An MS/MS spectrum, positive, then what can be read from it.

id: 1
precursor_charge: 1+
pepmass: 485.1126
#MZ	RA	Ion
107.0877	8	C5H12FO+
121.0985	8
155.8553	9
167.0557	15
168.0516	4
192.0020	7	C8H2F3NNa+
195.1244	9
208.0310	12
218.1204	12
223.0766	10
224.0639	7
225.0526	14
226.0484	32
227.0462	15
228.0349	4
229.0348	6
250.0518	6
253.9630	7
267.9976	6
283.0437	19
299.0763	6
300.0706	10
301.0552	21
301.1138	4
301.1516	4
304.2102	3
319.1950	6
338.8332	4
367.3739	10
387.2180	8
404.3430	7
419.1799	6
453.3828	7
482.4744	27
485.1124	100	C23H21F3N2NaO3S+ precursor
//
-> The ion is C23H21F3N2NaO3S+. Another ion of the same compound would help confirm this. (p = 0.90). Retention time: 430 s.

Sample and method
Acquired on: maXis
Study design: Fungus gardens of the ant Trachymyrmex septentrionalis were extracted and profiled by LC-MS/MS for metabolomics. Samples are numbered fungus garden extracts with no explicit treatment groups, alongside methanol blanks and standard mixes.
Method: C18 UHPLC, maXis Q-TOF ESI
Run type: blank
Study: 20180213 NSF FGA metadata MassIVE
Tags: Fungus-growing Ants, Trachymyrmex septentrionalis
